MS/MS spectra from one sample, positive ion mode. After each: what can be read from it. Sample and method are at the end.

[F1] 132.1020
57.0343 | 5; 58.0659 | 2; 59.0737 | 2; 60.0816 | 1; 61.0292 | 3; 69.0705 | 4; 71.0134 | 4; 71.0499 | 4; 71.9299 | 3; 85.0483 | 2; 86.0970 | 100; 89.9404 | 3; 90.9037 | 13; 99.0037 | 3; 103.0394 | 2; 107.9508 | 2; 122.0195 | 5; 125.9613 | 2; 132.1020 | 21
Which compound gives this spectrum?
Likely formula C6H13NO2 ([M+H]+, ion C6H14NO2+). Likely class: Carboxylic acids and derivatives. Estimated probability 0.95. Elutes at 53 s. Collision energy 50.
Candidates for C6H13NO2 [M+H]+, with the chance of each: Leucine, CC(C)CC(N)C(=O)O (29%) | Isoleucine, CCC(C)C(N)C(=O)O (13%) | Norleucine, CCCCC(N)C(=O)O (3%) | none of these (55%)
Assigned peaks: m/z 132.1020 C6H14NO2+ (precursor) | m/z 86.0970 C5H12N+ loss of CH2O2 | m/z 69.0705 C5H9+ loss of CH5NO2 | m/z 57.0343 C3H5O+ loss of C3H9NO

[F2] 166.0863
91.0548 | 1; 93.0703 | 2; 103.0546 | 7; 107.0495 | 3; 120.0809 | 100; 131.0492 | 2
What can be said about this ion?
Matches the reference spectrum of Phenylalanine. Formula C9H11NO2, ion [M+H]+, structure NC(Cc1ccccc1)C(=O)O. (Organic acids and derivatives > Carboxylic acids and derivatives). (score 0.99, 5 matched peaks). Elutes at 67 s. Collision energy 50.
Assigned peaks: m/z 131.0492 C9H7O+ loss of H2O + NH3 | m/z 120.0809 C8H10N+ loss of CH2O2 | m/z 107.0495 C7H7O+ loss of C2H5NO | m/z 103.0546 C8H7+ loss of CH5NO2 | m/z 93.0703 C7H9+ loss of C2H3NO2

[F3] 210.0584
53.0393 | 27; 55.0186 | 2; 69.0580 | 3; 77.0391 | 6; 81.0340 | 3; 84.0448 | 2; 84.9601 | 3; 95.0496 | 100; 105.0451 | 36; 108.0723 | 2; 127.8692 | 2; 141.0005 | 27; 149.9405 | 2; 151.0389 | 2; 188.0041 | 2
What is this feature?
Composition C10H12NO2S+; not identified further. Likely class: Benzene and substituted derivatives. Estimated probability 0.98. Elutes at 124 s. Collision energy 50.
Assigned peaks: m/z 141.0005 C6H5O2S+ loss of C4H7N | m/z 95.0496 C6H7O+ | m/z 77.0391 C6H5+ | m/z 53.0393 C4H5+

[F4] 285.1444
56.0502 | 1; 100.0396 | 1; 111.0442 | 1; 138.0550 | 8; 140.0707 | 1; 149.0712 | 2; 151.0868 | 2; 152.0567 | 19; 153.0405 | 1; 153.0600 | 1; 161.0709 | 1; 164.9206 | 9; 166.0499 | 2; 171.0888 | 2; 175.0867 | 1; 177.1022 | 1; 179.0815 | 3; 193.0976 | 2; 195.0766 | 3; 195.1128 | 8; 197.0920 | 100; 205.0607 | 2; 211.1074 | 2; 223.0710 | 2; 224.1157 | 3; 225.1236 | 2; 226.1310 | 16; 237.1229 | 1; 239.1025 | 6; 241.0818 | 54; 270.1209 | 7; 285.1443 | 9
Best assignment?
C13H20N2O5, seen as [M+H]+; assigned to Palythene, CC=CNC1=C(OC)C(=NCC(=O)O)CC(O)(CO)C1. Estimated probability 0.95. Elutes at 67 s. Collision energy 50.
Candidates for C13H20N2O5 [M+H]+, with the chance of each: Palythene, CC=CNC1=C(OC)C(=NCC(=O)O)CC(O)(CO)C1 (95%) | none of these (5%)
Assigned peaks: m/z 285.1443 C13H21N2O5+ (precursor) | m/z 241.0818 C10H13N2O5+ loss of C3H8 | m/z 239.1025 C11H15N2O4+ loss of C2H6O | m/z 226.1310 C11H18N2O3+• | m/z 197.0920 C9H13N2O3+ loss of C4H8O2 | m/z 195.1128 C10H15N2O2+ loss of C3H6O3 | m/z 152.0567 C4H10NO5+ | m/z 138.0550 C7H8NO2+

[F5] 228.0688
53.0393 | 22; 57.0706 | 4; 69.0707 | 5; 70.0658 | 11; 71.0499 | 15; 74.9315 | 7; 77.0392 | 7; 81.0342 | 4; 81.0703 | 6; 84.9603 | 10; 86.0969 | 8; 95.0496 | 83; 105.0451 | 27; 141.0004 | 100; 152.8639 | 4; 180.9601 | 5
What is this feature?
Likely formula C10H13NO3S ([M+H]+, ion C10H14NO3S+). Likely class: Benzene and substituted derivatives. Estimated probability 0.98. Elutes at 96 s. Collision energy 50.
Candidates for C10H13NO3S [M+H]+, with the chance of each: N-(benzenesulfonyl)-2-methylpropanamide, CC(C)C(=O)NS(=O)(=O)c1ccccc1 (6%) | N-(benzenesulfonyl)butanamide, CCCC(=O)NS(=O)(=O)c1ccccc1 (4%) | none of these (90%)
Assigned peaks: m/z 141.0004 C6H5O2S+ loss of C4H9NO | m/z 95.0496 C6H7O+ | m/z 81.0703 C6H9+ | m/z 77.0392 C6H5+ | m/z 71.0499 C4H7O+ | m/z 70.0658 C4H8N+ | m/z 69.0707 C5H9+ | m/z 53.0393 C4H5+

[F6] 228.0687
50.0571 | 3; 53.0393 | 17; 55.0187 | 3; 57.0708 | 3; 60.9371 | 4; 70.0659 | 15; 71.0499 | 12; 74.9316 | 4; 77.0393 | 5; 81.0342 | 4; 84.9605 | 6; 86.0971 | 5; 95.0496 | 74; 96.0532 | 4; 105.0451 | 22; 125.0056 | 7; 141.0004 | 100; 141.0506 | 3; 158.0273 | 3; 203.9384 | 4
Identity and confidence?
Likely formula C10H13NO3S ([M+H]+, ion C10H14NO3S+). Estimated probability 0.98. Elutes at 128 s. Collision energy 50.
Candidates for C10H13NO3S [M+H]+, with the chance of each: N-(benzenesulfonyl)-2-methylpropanamide, CC(C)C(=O)NS(=O)(=O)c1ccccc1 (6%) | N-(benzenesulfonyl)butanamide, CCCC(=O)NS(=O)(=O)c1ccccc1 (4%) | none of these (90%)
Assigned peaks: m/z 141.0004 C6H5O2S+ loss of C4H9NO | m/z 125.0056 C6H5OS+ | m/z 95.0496 C6H7O+ | m/z 81.0342 C5H5O+ | m/z 77.0393 C6H5+ | m/z 71.0499 C4H7O+ | m/z 70.0659 C4H8N+ | m/z 53.0393 C4H5+

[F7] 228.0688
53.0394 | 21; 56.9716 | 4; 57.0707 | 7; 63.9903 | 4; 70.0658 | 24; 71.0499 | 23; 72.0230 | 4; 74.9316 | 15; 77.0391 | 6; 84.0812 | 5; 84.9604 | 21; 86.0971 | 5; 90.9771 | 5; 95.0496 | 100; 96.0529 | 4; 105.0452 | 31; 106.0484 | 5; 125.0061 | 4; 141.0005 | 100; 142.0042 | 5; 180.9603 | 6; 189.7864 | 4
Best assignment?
Likely formula C10H13NO3S ([M+H]+, ion C10H14NO3S+). Estimated probability 0.97. Elutes at 75 s. Collision energy 50.
Candidates for C10H13NO3S [M+H]+, with the chance of each: N-(benzenesulfonyl)-2-methylpropanamide, CC(C)C(=O)NS(=O)(=O)c1ccccc1 (6%) | N-(benzenesulfonyl)butanamide, CCCC(=O)NS(=O)(=O)c1ccccc1 (4%) | none of these (90%)
Assigned peaks: m/z 141.0005 C6H5O2S+ loss of C4H9NO | m/z 125.0061 C6H5OS+ | m/z 95.0496 C6H7O+ | m/z 84.0812 C5H10N+ | m/z 77.0391 C6H5+ | m/z 71.0499 C4H7O+ | m/z 70.0658 C4H8N+ | m/z 57.0707 C4H9+ | m/z 53.0394 C4H5+

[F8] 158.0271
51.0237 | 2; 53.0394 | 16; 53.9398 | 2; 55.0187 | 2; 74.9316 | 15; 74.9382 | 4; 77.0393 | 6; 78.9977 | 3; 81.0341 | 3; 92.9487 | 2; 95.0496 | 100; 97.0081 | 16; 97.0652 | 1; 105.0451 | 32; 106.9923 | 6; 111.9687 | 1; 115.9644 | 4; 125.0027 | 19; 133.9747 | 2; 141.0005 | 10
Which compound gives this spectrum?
Composition C6H8NO2S+; not identified further. Estimated probability 1.00. Elutes at 76 s. Collision energy 50.
Assigned peaks: m/z 141.0005 C6H5O2S+ loss of NH3 | m/z 95.0496 C6H7O+ loss of HNOS | m/z 77.0393 C6H5+ loss of H3NO2S | m/z 53.0394 C4H5+

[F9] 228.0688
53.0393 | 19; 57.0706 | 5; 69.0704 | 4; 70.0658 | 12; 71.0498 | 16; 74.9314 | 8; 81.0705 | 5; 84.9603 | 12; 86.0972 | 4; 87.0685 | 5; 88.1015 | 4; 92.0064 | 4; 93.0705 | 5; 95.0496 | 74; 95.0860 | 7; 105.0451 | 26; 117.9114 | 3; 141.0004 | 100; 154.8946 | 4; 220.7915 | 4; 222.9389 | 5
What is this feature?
Likely formula C10H13NO3S ([M+H]+, ion C10H14NO3S+). Likely class: Benzene and substituted derivatives. Estimated probability 0.97. Elutes at 107 s. Collision energy 50.
Candidates for C10H13NO3S [M+H]+, with the chance of each: N-(benzenesulfonyl)-2-methylpropanamide, CC(C)C(=O)NS(=O)(=O)c1ccccc1 (6%) | N-(benzenesulfonyl)butanamide, CCCC(=O)NS(=O)(=O)c1ccccc1 (4%) | none of these (90%)
Assigned peaks: m/z 141.0004 C6H5O2S+ loss of C4H9NO | m/z 95.0860 C7H11+ | m/z 95.0496 C6H7O+ | m/z 93.0705 C7H9+ | m/z 81.0705 C6H9+ | m/z 71.0498 C4H7O+ | m/z 70.0658 C4H8N+ | m/z 57.0706 C4H9+ | m/z 53.0393 C4H5+

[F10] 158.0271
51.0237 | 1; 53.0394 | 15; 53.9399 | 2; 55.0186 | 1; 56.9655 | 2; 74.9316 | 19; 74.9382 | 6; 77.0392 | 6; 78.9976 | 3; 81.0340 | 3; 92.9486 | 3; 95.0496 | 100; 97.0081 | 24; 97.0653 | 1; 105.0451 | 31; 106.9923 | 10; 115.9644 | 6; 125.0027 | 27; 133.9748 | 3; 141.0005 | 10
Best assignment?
Composition C6H8NO2S+; not identified further. Likely class: Benzene and substituted derivatives. Estimated probability 1.00. Elutes at 86 s. Collision energy 50.
Assigned peaks: m/z 141.0005 C6H5O2S+ loss of NH3 | m/z 95.0496 C6H7O+ loss of HNOS | m/z 77.0392 C6H5+ loss of H3NO2S | m/z 53.0394 C4H5+

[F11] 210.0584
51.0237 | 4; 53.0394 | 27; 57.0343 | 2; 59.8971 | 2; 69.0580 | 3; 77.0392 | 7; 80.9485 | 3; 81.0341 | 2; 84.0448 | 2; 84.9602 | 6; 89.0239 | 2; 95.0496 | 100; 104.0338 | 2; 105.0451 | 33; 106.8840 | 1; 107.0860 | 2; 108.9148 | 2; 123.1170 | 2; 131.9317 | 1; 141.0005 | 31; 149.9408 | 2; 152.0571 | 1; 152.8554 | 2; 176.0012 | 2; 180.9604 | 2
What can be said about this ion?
Composition C10H12NO2S+; not identified further. Likely class: Benzene and substituted derivatives. Estimated probability 0.98. Elutes at 71 s. Collision energy 50.
Assigned peaks: m/z 141.0005 C6H5O2S+ loss of C4H7N | m/z 95.0496 C6H7O+ | m/z 77.0392 C6H5+ | m/z 53.0394 C4H5+

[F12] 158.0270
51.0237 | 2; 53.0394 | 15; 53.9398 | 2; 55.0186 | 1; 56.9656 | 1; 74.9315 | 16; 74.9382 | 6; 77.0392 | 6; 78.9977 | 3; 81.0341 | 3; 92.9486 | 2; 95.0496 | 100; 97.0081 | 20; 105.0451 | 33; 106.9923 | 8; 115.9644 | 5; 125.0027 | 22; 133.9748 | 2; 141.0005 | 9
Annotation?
Composition C6H8NO2S+; not identified further. Likely class: Benzene and substituted derivatives. Estimated probability 1.00. Elutes at 108 s. Collision energy 50.
Assigned peaks: m/z 141.0005 C6H5O2S+ loss of NH3 | m/z 95.0496 C6H7O+ loss of HNOS | m/z 77.0392 C6H5+ loss of H3NO2S | m/z 53.0394 C4H5+

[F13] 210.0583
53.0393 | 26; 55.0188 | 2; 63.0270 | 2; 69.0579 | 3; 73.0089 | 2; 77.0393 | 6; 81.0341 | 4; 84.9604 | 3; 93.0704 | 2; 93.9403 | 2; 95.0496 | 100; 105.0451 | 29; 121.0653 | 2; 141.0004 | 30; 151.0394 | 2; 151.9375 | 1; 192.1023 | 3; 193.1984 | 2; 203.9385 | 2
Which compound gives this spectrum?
Composition C10H12NO2S+; not identified further. Likely class: Benzene and substituted derivatives. Estimated probability 0.98. Elutes at 92 s. Collision energy 50.
Assigned peaks: m/z 141.0004 C6H5O2S+ loss of C4H7N | m/z 95.0496 C6H7O+ | m/z 77.0393 C6H5+ | m/z 53.0393 C4H5+

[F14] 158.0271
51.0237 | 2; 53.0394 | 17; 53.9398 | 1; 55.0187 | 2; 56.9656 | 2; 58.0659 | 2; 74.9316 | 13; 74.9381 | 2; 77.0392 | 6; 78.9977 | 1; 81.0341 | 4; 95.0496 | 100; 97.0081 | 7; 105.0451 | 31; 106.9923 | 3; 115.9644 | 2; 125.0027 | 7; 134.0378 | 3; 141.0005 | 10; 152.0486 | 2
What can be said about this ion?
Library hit: Benzenesulfonamide; C6H7NO2S; [M+H]+; c1ccccc1S(=N)(=O)O. Stereochemistry is not determined. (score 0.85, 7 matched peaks). Elutes at 55 s. Collision energy 50.
Assigned peaks: m/z 141.0005 C6H5O2S+ loss of NH3 | m/z 95.0496 C6H7O+ loss of HNOS | m/z 81.0341 C5H5O+ loss of CH3NOS | m/z 77.0392 C6H5+ phenyl | m/z 55.0187 C3H3O+ | m/z 53.0394 C4H5+ | m/z 51.0237 C4H3+

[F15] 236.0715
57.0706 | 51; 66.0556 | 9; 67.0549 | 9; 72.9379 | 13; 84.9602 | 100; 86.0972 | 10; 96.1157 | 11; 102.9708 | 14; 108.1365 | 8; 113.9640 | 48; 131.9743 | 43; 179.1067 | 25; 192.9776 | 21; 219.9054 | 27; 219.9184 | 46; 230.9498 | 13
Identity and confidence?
Composition C10H15NNaO2S+; not identified further. Another ion of the same compound would help confirm this. Estimated probability 0.92. Elutes at 95 s. Collision energy 50.
Assigned peaks: m/z 113.9640 C3NO2S+ | m/z 86.0972 C5H12N+ | m/z 67.0549 C5H7+ | m/z 57.0706 C4H9+

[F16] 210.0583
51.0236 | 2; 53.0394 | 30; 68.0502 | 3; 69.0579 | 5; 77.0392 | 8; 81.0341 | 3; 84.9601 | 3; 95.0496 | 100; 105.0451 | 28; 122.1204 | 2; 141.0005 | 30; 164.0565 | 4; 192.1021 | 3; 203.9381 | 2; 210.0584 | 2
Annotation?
Composition C10H12NO2S+; not identified further. Likely class: Benzene and substituted derivatives. Estimated probability 0.98. Elutes at 103 s. Collision energy 50.
Assigned peaks: m/z 210.0584 C10H12NO2S+ (precursor) | m/z 141.0005 C6H5O2S+ loss of C4H7N | m/z 95.0496 C6H7O+ | m/z 77.0392 C6H5+ | m/z 53.0394 C4H5+

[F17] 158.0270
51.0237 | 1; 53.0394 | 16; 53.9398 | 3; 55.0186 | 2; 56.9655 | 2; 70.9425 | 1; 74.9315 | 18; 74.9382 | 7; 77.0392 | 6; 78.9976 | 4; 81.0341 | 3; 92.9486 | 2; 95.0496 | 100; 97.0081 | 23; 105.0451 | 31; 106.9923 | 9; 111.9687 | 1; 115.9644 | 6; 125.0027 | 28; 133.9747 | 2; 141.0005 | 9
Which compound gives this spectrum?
Composition C6H8NO2S+; not identified further. Likely class: Benzene and substituted derivatives. Estimated probability 1.00. Elutes at 118 s. Collision energy 50.
Assigned peaks: m/z 141.0005 C6H5O2S+ loss of NH3 | m/z 95.0496 C6H7O+ loss of HNOS | m/z 77.0392 C6H5+ loss of H3NO2S | m/z 53.0394 C4H5+

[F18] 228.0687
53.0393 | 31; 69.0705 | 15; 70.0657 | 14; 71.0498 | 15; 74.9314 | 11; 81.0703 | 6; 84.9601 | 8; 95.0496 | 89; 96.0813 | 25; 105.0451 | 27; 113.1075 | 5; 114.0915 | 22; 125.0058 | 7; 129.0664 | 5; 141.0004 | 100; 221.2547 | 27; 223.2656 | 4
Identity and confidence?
Likely formula C10H13NO3S ([M+H]+, ion C10H14NO3S+). Likely class: Benzene and substituted derivatives. Estimated probability 0.96. Elutes at 117 s. Collision energy 50.
Candidates for C10H13NO3S [M+H]+, with the chance of each: N-(benzenesulfonyl)-2-methylpropanamide, CC(C)C(=O)NS(=O)(=O)c1ccccc1 (6%) | N-(benzenesulfonyl)butanamide, CCCC(=O)NS(=O)(=O)c1ccccc1 (4%) | none of these (90%)
Assigned peaks: m/z 141.0004 C6H5O2S+ loss of C4H9NO | m/z 125.0058 C6H5OS+ | m/z 114.0915 C6H12NO+ | m/z 96.0813 C6H10N+ | m/z 95.0496 C6H7O+ | m/z 81.0703 C6H9+ | m/z 71.0498 C4H7O+ | m/z 70.0657 C4H8N+ | m/z 69.0705 C5H9+ | m/z 53.0393 C4H5+

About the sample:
Instrument: Thermo Q Exactive HF hybrid Orbitrap
Study design: Particulate metabolites were measured in surface seawater near the Hawaiian coast during a volcanic eruption. Stations differ in impact from lava-driven upwelling, with one station inside a phytoplankton bloom and another oligotrophic. The study asks how community metabolism differs between them.
Sample: run type: pooled QC; material: Phytoplankton
Study: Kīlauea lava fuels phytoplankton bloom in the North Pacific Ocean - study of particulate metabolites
